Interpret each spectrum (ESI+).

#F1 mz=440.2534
INTENSE [over 25%]: [147.044 [C9H7O2+]	206.118 [C12H16NO2+]	277.190 [C16H25N2O2+]]
MODERATE [5 to 25%]: [107.050 [C7H7O+]	119.048 [C6H5N3+•]	148.047	205.132	207.120	223.142	294.218 [C16H28N3O2+]]
Result: Ion C25H34N3O4+, likely [M+H]+ of C25H33N3O4; structure open. Class: Cinnamic acids and derivatives. Retention 3.6 min.
Ranked candidates for C25H33N3O4 [M+H]+: NCCCCN(CCCNC(=O)CCc1ccc(O)cc1)C(=O)C=Cc1ccc(O)cc1 (in silico): 0.13 | O=C(C=Cc1ccc(O)cc1)NCCCCNCCCNC(=O)CCc1ccc(O)cc1 (in silico): 0.09 | not listed: 0.78

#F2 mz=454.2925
INTENSE [over 25%]: [282.276	313.272]
MODERATE [5 to 25%]: [95.082	109.104	155.009	161.138	239.236 [C16H31O+]	283.281	314.274]
FAINT [up to 5%]: [98.981]
Result: [M+H]+ of LPE 16:0, C21H44NO7P (rule-based lipid annotation). Retention 6.6 min.

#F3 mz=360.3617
INTENSE [over 25%]: [91.054 [C7H7+]	268.299 [C18H38N+]]
MODERATE [5 to 25%]: [269.304	360.360 [C25H46N+ (precursor)]]
FAINT [up to 5%]: [84.080	92.056	119.085	270.304]
Result: Cetalkonium, CCCCCCCCCCCCCCCC[N+](C)(C)Cc1ccccc1 or a close isomer (C25H46N, [M]+). Class: Benzene and substituted derivatives. Retention 13.1 min.
Ranked candidates for C25H46N [M]+: Cetalkonium, CCCCCCCCCCCCCCCC[N+](C)(C)Cc1ccccc1: 0.97 | not listed: 0.03

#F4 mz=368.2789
INTENSE [over 25%]: [85.029 [C4H5O2+]]
MODERATE [5 to 25%]: [84.084	86.032	91.054 [C7H7+]	95.084	109.093	123.045 [C7H7O2+]	137.099	144.101	251.079]
Result: Composition C21H38NO4+; not identified further. Class: Fatty Acyls. Retention 6.3 min.

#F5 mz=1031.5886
INTENSE [over 25%]: [480.277	481.280]
MODERATE [5 to 25%]: [126.022 [C2H8NO3S+]	462.266	463.272	482.277	498.290	499.286	516.295]
FAINT [up to 5%]: [1031.601 [C52H91N2O14S2+ (precursor)]]
Result: Composition C52H91N2O14S2+; not identified further. Class: Steroids and steroid derivatives. Retention 4.2 min.
Ranked candidates for C26H45NO7S [2M+H]+: taurohyocholic acid, CC(CCC(=O)NCCS(=O)(=O)O)C1CCC2C3C(O)C(O)C4CC(O)CCC4(C)C3CCC12C: 0.30 | not listed: 0.70

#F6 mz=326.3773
INTENSE [over 25%]: [186.221 [C12H28N+]	326.376 [C22H48N+ (precursor)]]
MODERATE [5 to 25%]: [184.206 [C12H26N+]	187.224]
FAINT [up to 5%]: [169.103	186.180	209.089	219.877	236.157]
Result: Didecyl-dimethylammonium, CCCCCCCCCC[N+](C)(C)CCCCCCCCCC or a close isomer (C22H48N, [M]+). Retention 9.7 min.
Ranked candidates for C22H48N [M]+: Didecyl-dimethylammonium, CCCCCCCCCC[N+](C)(C)CCCCCCCCCC: 0.96 | not listed: 0.04

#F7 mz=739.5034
INTENSE [over 25%]: [86.095	116.071 [C5H10NO2+]	120.077 [C3H10N3O2+]	233.162 [C9H21N4O3+]	263.138 [C14H19N2O3+]	459.361 [C33H47O+]]
MODERATE [5 to 25%]: [261.161 [C15H21N2O2+]	346.273 [C22H36NO2+]	347.293 [C23H39O2+]	364.286 [C22H38NO3+]]
Result: Ion C42H67N4O7+, likely [M+H]+ of C42H66N4O7; structure open. Class: Carboxylic acids and derivatives. Retention 7.9 min.

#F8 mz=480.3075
INTENSE [over 25%]: [339.289 [C21H39O3+]]
MODERATE [5 to 25%]: [98.982	107.088	109.100 [C8H13+]	155.017	173.021 [C3H10O6P+]	269.224	308.288	340.297	341.302]
Result: Lipid: LPE 18:1 (C23H46NO7P, [M+H]+). Retention 6.7 min.

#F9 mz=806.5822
INTENSE [over 25%]: [89.060 [C4H9O2+]	133.085 [C6H13O3+]	177.115 [C11H15NO+•]	199.205 [C13H27O+]	243.230	287.258 [C17H35O3+]	806.583 [C39H84NO15+ (precursor)]]
MODERATE [5 to 25%]: [117.091 [C6H13O2+]	221.140 [C13H19NO2+•]	789.551]
Result: Composition C39H84NO15+; not identified further. Class: Organooxygen compounds. Retention 6.9 min.

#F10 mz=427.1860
INTENSE [over 25%]: [145.028 [C9H5O2+]	163.038 [C9H7O3+]	177.055 [C10H9O3+]]
MODERATE [5 to 25%]: [117.033 [C8H5O+]	146.033	178.056]
FAINT [up to 5%]: [135.046	234.109	251.137	265.156]
Result: Ion C23H27N2O6+, likely [M+H]+ of C23H26N2O6; structure open. Retention 4.1 min.
Ranked candidates for C23H26N2O6 [M+H]+: COc1cc(C=CC(=O)NCCCCNC(=O)C=Cc2ccc(O)c(O)c2)ccc1O (in silico): 0.20 | not listed: 0.80

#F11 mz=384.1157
INTENSE [over 25%]: [136.062 [C5H6N5+]	162.076 [C6H12NO4+]	188.058 [C10H8N2O2+•]	192.051 [C7H6N5O2+]	206.069 [C10H10N2O3+•]	234.064 [C11H10N2O4+•]	252.071 [C8H14NO8+]]
MODERATE [5 to 25%]: [137.063	148.063 [C8H8N2O+•]	253.077]
Result: [M+H]+ of C14H17N5O8. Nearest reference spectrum S-N6-succinyladenosine, C(CC(=O)O)(Nc1ncnc2c1ncn2C1OC(CO)C(O)C1O)C(=O)O; the fit is partial, so an isomer is as likely. Compound class: Nucleosides, nucleotides, and analogues / Purine nucleosides. Retention 2.4 min.

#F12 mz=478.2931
INTENSE [over 25%]: [337.276	475.325	476.326]
MODERATE [5 to 25%]: [81.073	91.045	109.101 [C8H13+]	121.099	308.290	322.276	338.262]
Result: Lipid: LPE 18:2 (C23H44NO7P, [M+H]+). Retention 6.3 min.

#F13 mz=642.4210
INTENSE [over 25%]: [151.076 [C9H11O2+]]
MODERATE [5 to 25%]: [152.080	165.092 [C10H13O2+]	175.075 [C11H11O2+]	191.103	217.085 [C13H13O3+]	291.082	413.335	431.349	496.356]
Result: Ion C34H60NO10+, likely [M+NH4]+ of C34H56O10; structure open. Class: Prenol lipids. Retention 6.5 min.

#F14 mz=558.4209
INTENSE [over 25%]: [133.086 [C6H13O3+]	155.010	171.175 [C11H23O+]	177.112 [C8H17O4+]]
MODERATE [5 to 25%]: [89.060 [C4H9O2+]	134.086	215.199	221.139 [C10H21O5+]	259.224	415.247]
Result: Ion C27H60NO10+, likely [M+NH4]+ of C27H56O10; structure open. Class: Organooxygen compounds. Retention 6.2 min.
Ranked candidates for C27H56O10 [M+NH4]+: CCCCCCCCCOCCOCCOCCOCCOCCOCCOCCOCCOCCO: 0.47 | not listed: 0.53

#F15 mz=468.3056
INTENSE [over 25%]: [110.071 [C5H8N3+]	156.078 [C6H10N3O2+]	468.307 [C24H42N3O6+ (precursor)]]
MODERATE [5 to 25%]: [95.061 [C5H7N2+]	109.100 [C8H13+]	111.075	121.101 [C9H13+]	157.077 [C10H9N2+]	422.302 [C23H40N3O4+]]
FAINT [up to 5%]: [112.086]
Result: Ion C24H42N3O6+, likely [M+H]+ of C24H41N3O6; structure open. Class: Carboxylic acids and derivatives. Retention 4.5 min.

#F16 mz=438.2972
INTENSE [over 25%]: [266.284 [C18H36N+]	284.296 [C18H38NO+]]
MODERATE [5 to 25%]: [84.081 [C5H10N+]	155.006	267.292	285.298	364.264]
FAINT [up to 5%]: [98.985	142.024	420.292]
Result: Ion C21H45NO6P+, likely [M+H]+ of C21H44NO6P; structure open. Class: Glycerophospholipids. Retention 6.7 min.

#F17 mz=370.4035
INTENSE [over 25%]: [184.205 [C12H26N+]	212.236 [C14H30N+]	230.247 [C14H32NO+]	312.359	370.403 [C24H52NO+ (precursor)]]
MODERATE [5 to 25%]: [213.242	228.233 [C14H30NO+]	231.249	313.368]
FAINT [up to 5%]: [172.205 [C11H26N+]]
Result: Ion C24H52NO+, likely [M]+ of C24H52NO; structure open. Class: Organonitrogen compounds. Retention 10.5 min.
Ranked candidates for C24H52NO [M]+: CCCCCCCCCC[N+](C)(CCCCCCCCCC)CC(C)O (in silico): 0.20 | didecyl-(3-hydroxypropyl)-methylazanium, CCCCCCCCCC[N+](C)(CCCO)CCCCCCCCCC: 0.11 | not listed: 0.69

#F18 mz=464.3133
INTENSE [over 25%]: [292.301 [C20H38N+]	310.309 [C20H40NO+]]
MODERATE [5 to 25%]: [123.115	180.177	293.302	311.313	390.278 [C20H41NO4P+]]
FAINT [up to 5%]: [81.066	195.099	294.299]
Result: Ion C23H47NO6P+, likely [M+H]+ of C23H46NO6P; structure open. Class: Glycerophospholipids. Retention 6.9 min.
Ranked candidates for C23H46NO6P [M+H]+: CCCCCC=CCC=CCCCCCCCCNCCOP(=O)(O)OCC(O)CO (in silico): 0.14 | not listed: 0.86

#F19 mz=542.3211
INTENSE [over 25%]: [104.107 [C5H14NO+]	146.983 [C2H5NaO4P+]	483.248 [C23H41NaO7P+]	484.253]
MODERATE [5 to 25%]: [184.073	337.277 [C24H35N+•]	485.256	542.319 [C26H50NNaO7P+ (precursor)]]
FAINT [up to 5%]: [105.110	338.275]
Result: Ion C26H50NNaO7P+, likely [M+Na]+ of C26H50NO7P; structure open. Class: Glycerophospholipids. Retention 6.4 min.

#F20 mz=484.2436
INTENSE [over 25%]: [145.028 [C9H5O2+]	163.038 [C7H5N3O2+•]	177.054 [C10H9O3+]	220.097 [C12H14NO3+]	234.111 [C13H16NO3+]]
MODERATE [5 to 25%]: [147.044 [C9H7O2+]	178.058	187.143 [C9H19N2O2+]	308.195 [C16H26N3O3+]	322.216 [C22H28NO+]]
Result: Caffeoyl,feruloyl-spermidine, COc1cc(C=CC(=O)NCCCCNCCCNC(=O)C=Cc2ccc(O)c(O)c2)ccc1O or a close isomer (C26H33N3O6, [M+H]+). Retention 3.6 min.
Ranked candidates for C26H33N3O6 [M+H]+: Caffeoyl,feruloyl-spermidine, COc1cc(C=CC(=O)NCCCCNCCCNC(=O)C=Cc2ccc(O)c(O)c2)ccc1O: 0.18 | COc1cc(C=CC(=O)N(CCCCN)CCCNC(=O)C=Cc2ccc(O)c(O)c2)ccc1O (in silico): 0.03 | not listed: 0.79

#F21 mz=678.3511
INTENSE [over 25%]: [337.252 [C24H33O+]	462.266	463.269]
MODERATE [5 to 25%]: [227.143 [C16H19O+]	319.242 [C24H31+]	338.254	464.269	480.276]
FAINT [up to 5%]: [126.022	208.063 [C7H14NO4S+]]
Result: Ion C32H56NO12S+, likely [M+H]+ of C32H55NO12S; structure open. Class: Steroids and steroid derivatives. Retention 4.3 min.
Ranked candidates for C32H55NO12S [M+H]+: CC(CCC(=O)NCCS(=O)(=O)O)C1CCC2C3C(O)CC4CC(OC5OC(CO)C(O)C(O)C5O)CCC4(C)C3CC(O)C12C: 0.43 | not listed: 0.57

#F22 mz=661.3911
INTENSE [over 25%]: [185.092 [C8H13N2O3+]	215.139 [C10H19N2O3+]	233.164 [C14H21N2O+]	261.158	302.171 [C13H24N3O5+]]
MODERATE [5 to 25%]: [177.057 [C13H7N+•]	187.110 [C11H13N3+•]	284.158	360.227 [C20H30N3O3+]	447.255 [C18H35N6O7+]]
Result: Ion C33H53N6O8+, likely [M+H]+ of C33H52N6O8; structure open. Retention 4.0 min.
Ranked candidates for C33H52N6O8 [M+H]+: CC(C)CC(NC(=O)C(N)Cc1ccccc1)C(=O)NC(C(=O)NC(CO)C(=O)N1CCCC1C(=O)NC(C(=O)O)C(C)C)C(C)C (in silico): 0.09 | CCC(C)C(NC(=O)C(N)Cc1ccccc1)C(=O)NC(C(=O)NC(CO)C(=O)N1CCCC1C(=O)NC(C(=O)O)C(C)C)C(C)C (in silico): 0.05 | not listed: 0.86

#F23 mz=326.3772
INTENSE [over 25%]: [186.221 [C12H28N+]	326.378 [C22H48N+ (precursor)]]
MODERATE [5 to 25%]: [184.205 [C12H26N+]	187.224]
FAINT [up to 5%]: [185.216]
Result: Didecyl-dimethylammonium, CCCCCCCCCC[N+](C)(C)CCCCCCCCCC or a close isomer (C22H48N, [M]+). Class: Organonitrogen compounds. Retention 9.8 min.
Ranked candidates for C22H48N [M]+: Didecyl-dimethylammonium, CCCCCCCCCC[N+](C)(C)CCCCCCCCCC: 0.96 | not listed: 0.04

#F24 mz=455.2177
INTENSE [over 25%]: [145.029 [C9H5O2+]	177.055 [C10H9O3+]]
MODERATE [5 to 25%]: [178.057	279.171 [C15H23N2O3+]]
FAINT [up to 5%]: [117.035	130.052	146.033	149.059	150.063	179.061]
Result: Ion C25H31N2O6+, likely [M+H]+ of C25H30N2O6; structure open. Class: Cinnamic acids and derivatives. Retention 4.5 min.
Ranked candidates for C25H30N2O6 [M+H]+: COc1cc(C=CC(=O)NCCCCCNC(=O)C=Cc2ccc(O)c(OC)c2)ccc1O (in silico): 0.21 | not listed: 0.79

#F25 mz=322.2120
INTENSE [over 25%]: [151.122 [C9H15N2+]	235.179 [C14H23N2O+]	278.221]
MODERATE [5 to 25%]: [150.115	152.127	236.184	276.207 [C16H26N3O+]	279.223	280.201 [C15H26N3O2+]	322.212 [C17H28N3O3+ (precursor)]]
Result: Formula C17H27N3O3 ([M+H]+), rings plus double bonds: 6. No structure assigned. Retention 2.9 min.

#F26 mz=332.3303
INTENSE [over 25%]: [91.054 [C7H7+]	240.270 [C16H34N+]]
MODERATE [5 to 25%]: [92.063	119.083	241.268	332.332 [C23H42N+ (precursor)]]
FAINT [up to 5%]: [92.047	121.107	212.238 [C14H30N+]	240.233]
Result: Benzyl-dimethyl-tetradecylammonium, CCCCCCCCCCCCCC[N+](C)(C)Cc1ccccc1 or a close isomer (C23H42N, [M]+). Class: Benzene and substituted derivatives. Retention 8.8 min.
Ranked candidates for C23H42N [M]+: Benzyl-dimethyl-tetradecylammonium, CCCCCCCCCCCCCC[N+](C)(C)Cc1ccccc1: 0.96 | not listed: 0.04

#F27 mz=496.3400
INTENSE [over 25%]: [184.073 [C5H15NO4P+]]
MODERATE [5 to 25%]: [86.084	104.106	125.000 [C2H6O4P+]	151.117	185.076	207.128	237.130	247.135	293.200]
Result: LPC 16:0, C24H50NO7P, [M+H]+; lysophosphatidylcholine by its class-specific fragments. Retention 7.2 min.

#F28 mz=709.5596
INTENSE [over 25%]: [245.225	263.236 [C18H31O+]	337.272 [C21H37O3+]]
MODERATE [5 to 25%]: [95.086 [C7H11+]	121.101 [C9H13+]	123.118 [C9H15+]	149.134	165.163 [C12H21+]	246.229	264.241]
Result: Composition C42H77O8+; not identified further. Retention 7.8 min.

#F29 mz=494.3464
INTENSE [over 25%]: [85.028 [C4H5O2+]	104.107 [C5H14NO+]	120.081 [C8H10N+]	123.043 [C7H7O2+]	184.073 [C9H12O4+•]	333.242 [C21H33O3+]	494.347 [C28H48NO6+ (precursor)]]
MODERATE [5 to 25%]: [116.072 [C5H10NO2+]	144.103	247.141]
Result: Lipid: CAR 21:4;O2 (C28H47NO6, [M+H]+). The places of the oxygens and of any double bond are not determined. Retention 6.2 min.

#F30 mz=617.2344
INTENSE [over 25%]: [177.054 [C10H9O3+]]
MODERATE [5 to 25%]: [145.028 [C9H5O2+]	178.057]
FAINT [up to 5%]: [149.058	162.051	180.108	181.102	248.126	265.153	441.190]
Result: Composition C30H37N2O12+; not identified further. Retention 3.6 min.

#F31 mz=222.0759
INTENSE [over 25%]: [116.050 [C8H6N+]	134.061 [C8H8NO+]	144.044 [C9H6NO+]	162.055 [C9H8NO2+]]
MODERATE [5 to 25%]: [89.038 [C7H5+]	92.049 [C6H6N+]	107.047	135.060	148.043	163.062 [C9H9NO2+•]]
Result: Composition C11H12NO4+; not identified further. Class: Indoles and derivatives. Retention 3.5 min.

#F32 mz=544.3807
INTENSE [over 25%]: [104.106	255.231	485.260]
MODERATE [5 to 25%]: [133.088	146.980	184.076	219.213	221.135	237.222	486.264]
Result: Unassigned. Retention 6.8 min.

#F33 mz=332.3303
INTENSE [over 25%]: [91.054 [C7H7+]	240.268 [C16H34N+]]
MODERATE [5 to 25%]: [92.058	241.276	332.329 [C23H42N+ (precursor)]]
FAINT [up to 5%]: [136.109	167.979]
Result: Benzyl-dimethyl-tetradecylammonium, CCCCCCCCCCCCCC[N+](C)(C)Cc1ccccc1 or a close isomer (C23H42N, [M]+). Class: Benzene and substituted derivatives. Retention 12.8 min.
Ranked candidates for C23H42N [M]+: Benzyl-dimethyl-tetradecylammonium, CCCCCCCCCCCCCC[N+](C)(C)Cc1ccccc1: 0.95 | not listed: 0.05

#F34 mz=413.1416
INTENSE [over 25%]: [136.062 [C5H6N5+ protonated adenine]	162.042]
MODERATE [5 to 25%]: [137.065	163.043	281.099 [C10H13N6O4+ from *n1cnc2c(NC(=O)NC(C(=O)O)C(C)O)ncnc21]]
FAINT [up to 5%]: [110.071	134.063	144.047	190.051	208.061]
Result: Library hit: N6-Threonylcarbamoyladenosine; C15H20N6O8; [M+H]+; CC(O)C(NC(=O)Nc1ncnc2c1ncn2C1OC(CO)C(O)C1O)C(=O)O. Retention 2.9 min.

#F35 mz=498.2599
INTENSE [over 25%]: [177.055 [C10H9O3+]	234.112 [C13H16NO3+]]
MODERATE [5 to 25%]: [145.029 [C9H5O2+]	178.059	235.109	305.185 [C17H25N2O3+]	322.211 [C17H28N3O3+]	498.262 [C27H36N3O6+ (precursor)]]
FAINT [up to 5%]: [146.033	146.060]
Result: Formula C27H35N3O6, ion [M+H]+. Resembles Di-feruloyl-spermidine (COc1cc(C=CC(=O)NCCCCNCCCNC(=O)C=Cc2ccc(O)c(OC)c2)ccc1O) but not peak for peak; possibly an isomer. Class: Benzenoids / Phenols. Retention 3.8 min.

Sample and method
Organism: Mus musculus
MS platform: maXis
Preparation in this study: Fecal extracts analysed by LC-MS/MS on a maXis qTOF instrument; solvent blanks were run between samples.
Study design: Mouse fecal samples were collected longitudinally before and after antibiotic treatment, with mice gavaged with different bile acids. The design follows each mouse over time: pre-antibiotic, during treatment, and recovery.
Method: maXis qTOF, LC-MS/MS
Time: 24 hours
Material: feces
Treatment: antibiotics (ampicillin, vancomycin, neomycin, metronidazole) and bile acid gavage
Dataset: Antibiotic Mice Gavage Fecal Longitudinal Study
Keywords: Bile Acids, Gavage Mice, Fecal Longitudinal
